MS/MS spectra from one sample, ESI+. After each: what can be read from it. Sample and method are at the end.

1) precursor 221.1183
94.0633: 9
99.0813: 18 <C6H11O+>
105.0162: 11
105.0338: 38 <C7H5O+>
163.0742: 100 <C10H11O2+>
164.0454: 5
164.0733: 14
177.0546: 13 <C10H9O3+>
187.0696: 8
203.1133: 8
219.0266: 6
221.1166: 41 <precursor>
Interpretation: The ion is C13H17O3+. Estimated probability 0.99. Retention 5.2 min.

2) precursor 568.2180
105.0372: 18
106.0355: 6
149.0584: 94 <C9H9O2+>
150.0620: 15
151.0615: 5
187.1391: 4
193.0534: 9
193.0831: 51
194.0601: 4 <C13H8NO+>
194.0883: 10
215.0290: 4
337.1037: 9 <C20H17O5+>
337.1462: 4
341.1015: 100 <C19H17O6+>
342.1097: 18
359.0702: 5
359.1143: 10 <C19H19O7+>
385.1300: 11 <C21H21O7+>
423.2934: 4
551.1833: 8
552.2139: 6
565.3454: 5
568.2111: 15 <precursor>
Interpretation: Likely formula C30H30O10 ([M+NH4]+, ion C30H34NO10+). Estimated probability 0.93. Retention 6.0 min.
Candidates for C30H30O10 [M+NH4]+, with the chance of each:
0.15 O=C(OCCOCCOC(=O)c1ccccc1C(=O)OCCOCCOC(=O)c1ccccc1)c1ccccc1 (in silico)
0.04 O=C(OCCOCCOC(=O)c1ccc(C(=O)OCCOCCOC(=O)c2ccccc2)cc1)c1ccccc1 (in silico)
0.81 other

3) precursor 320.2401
89.0210: 13
145.0863: 100 <C7H13O3+>
146.0806: 7
201.1431: 17
202.1580: 5 <C14H20N+>
229.1413: 7
303.2150: 51 <C16H31O5+>
304.2147: 7 <C15H30NO5+>
Interpretation: Likely formula C16H30O5 ([M+NH4]+, ion C16H34NO5+). Estimated probability 0.96. Retention 6.7 min.

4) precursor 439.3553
95.0888: 2
107.0829: 2
121.0965: 2
133.1044: 2
145.1026: 2 <C11H13+>
149.1346: 3
161.1342: 2 <C12H17+>
163.1401: 2
175.1482: 4 <C13H19+>
177.1646: 4 <C13H21+>
183.1080: 2
187.1482: 3 <C14H19+>
189.1632: 5 <C14H21+>
191.1802: 24 <C14H23+>
192.1882: 2
201.1637: 5 <C15H21+>
203.1753: 9
204.1801: 2
205.1592: 3 <C14H21O+>
205.1949: 8 <C15H25+>
206.1941: 2
207.1748: 2 <C14H23O+>
215.1810: 5 <C16H23+>
217.1940: 2 <C16H25+>
219.1760: 5 <C15H23O+>
233.1903: 3 <C16H25O+>
247.1724: 4
249.1883: 3
261.1836: 2 <C17H25O2+>
393.3472: 2 <C29H45+>
411.3647: 4 <C29H47O+>
421.3487: 8 <C30H45O+>
422.3447: 3
437.2602: 2
437.3329: 3
439.3557: 100 <precursor>
Interpretation: The ion is C30H47O2+. Class: Prenol lipids. Estimated probability 0.99. Retention 7.1 min.
Candidates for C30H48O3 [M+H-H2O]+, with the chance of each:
0.09 Dulcioic acid, CC1C(C(=O)O)CCC2(C)CCC3(C)C(=CCC4C5(C)CCC(O)C(C)(C)C5CCC43C)C12
0.08 CC1CCC(C(=O)O)C2(C)CCC3(C)C(=CCC4C5(C)CCC(O)C(C)(C)C5CCC43C)C12
0.05 Maprounic acid b805169k075, CC1CCC2(C)CCC3(C)C(=CCC4C5(C)CCC(O)C(C)(C)C5CCC43C)C2C1C(=O)O
0.04 Ursolic acid (Malol), CC1CC(C(=O)O)C2CCC3(C)C(=CCC4C5(C)CCC(O)C(C)(C)C5CCC43C)C2C1C
0.04 CC(C)C1CCC2C3=CCC4C5(C)CCC(O)C(C)(C)C5CCC4(C)C3(C)CCC21C(=O)O
0.70 other

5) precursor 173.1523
83.0469: 2
84.0335: 1
85.0995: 2 <C6H13+>
89.0612: 11
95.0870: 2 <C7H11+>
96.0719: 2
97.1060: 1
101.0531: 1
103.0767: 18 <C5H11O2+>
111.1143: 2
125.0978: 2 <C8H13O+>
131.1089: 2
153.1317: 2
155.0857: 2
167.0325: 1
173.1526: 100 <precursor>
Interpretation: Likely formula C10H20O2 ([M+H]+, ion C10H21O2+). Estimated probability 0.91. Retention 5.5 min.
Candidates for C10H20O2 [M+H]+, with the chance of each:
0.44 Capric acid, CCCCCCCCCC(=O)O
0.19 Methyl nonanoate, CCCCCCCCC(=O)OC
0.06 3-Methylbutyl 2-methylbutanoate, CCC(C)C(=O)OCCC(C)C
0.31 other

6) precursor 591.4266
337.1093: 10
411.2625: 5
411.3610: 100 <C29H47O+>
412.3614: 22
413.3699: 7
429.3723: 7 <C29H49O2+>
589.4267: 29
Interpretation: Likely formula C35H58O7 ([M+H]+, ion C35H59O7+). Estimated probability 0.91. Retention 7.2 min.
Candidates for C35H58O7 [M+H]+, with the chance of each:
0.47 CCC(CCC(C)C1CCC2C3C(=O)C=C4CC(OC5OC(CO)C(O)C(O)C5O)CCC4(C)C3CCC12C)C(C)C
0.53 other

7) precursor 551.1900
105.0352: 12 <C7H5O+>
149.0590: 100 <C9H9O2+>
150.0649: 10
163.0719: 6
193.0295: 4
193.0844: 76 <C11H13O3+>
194.0910: 9
341.1026: 27 <C19H17O6+>
388.3118: 10
389.3132: 4
Interpretation: Likely formula C30H30O10 ([M+H]+, ion C30H31O10+). Class: Benzene and substituted derivatives. Estimated probability 0.94. Retention 6.0 min.
Candidates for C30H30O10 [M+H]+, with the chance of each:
0.22 O=C(OCCOCCOC(=O)c1ccccc1C(=O)OCCOCCOC(=O)c1ccccc1)c1ccccc1 (in silico)
0.78 other

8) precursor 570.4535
89.0611: 5 <C4H9O2+>
99.0787: 2 <C6H11O+>
113.1361: 2
117.0907: 3 <C6H13O2+>
125.1283: 2
127.1560: 2
133.0850: 15 <C6H13O3+>
177.1089: 12
179.1287: 2 <C8H19O4+>
181.1470: 2
183.2033: 2
221.1029: 4 <C9H17O6+>
221.1405: 5
233.0742: 2
267.0183: 1
271.2731: 2
283.1595: 2
283.1810: 2
291.1644: 2
315.2865: 4
327.1971: 3
365.1363: 2
371.2248: 7 <C16H35O9+>
371.2683: 2
372.2387: 2
432.2423: 1
466.3084: 2
509.3796: 2
548.8484: 1
553.3329: 2
553.4288: 34 <C29H61O9+>
554.4304: 10
555.4389: 3
567.4114: 2
568.3818: 3
570.4553: 100 <precursor>
Interpretation: Likely formula C29H60O9 ([M+NH4]+, ion C29H64NO9+). Estimated probability 0.91. Retention 6.6 min.
Candidates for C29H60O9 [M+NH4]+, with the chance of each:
0.33 CCCCCCCCCCCCCOCCOCCOCCOCCOCCOCCOCCOCCO
0.07 CC(C)CCCCCCCCCCOCCOCCOCCOCCOCCOCCOCCOCCO
0.60 other

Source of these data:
Source given for the study: environmental samples
Acquired on: maXis
Method: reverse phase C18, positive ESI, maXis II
Material: soil swab near human cadaver
Setting: temperate forest facility
Treatment: cadaver decomposition
Title: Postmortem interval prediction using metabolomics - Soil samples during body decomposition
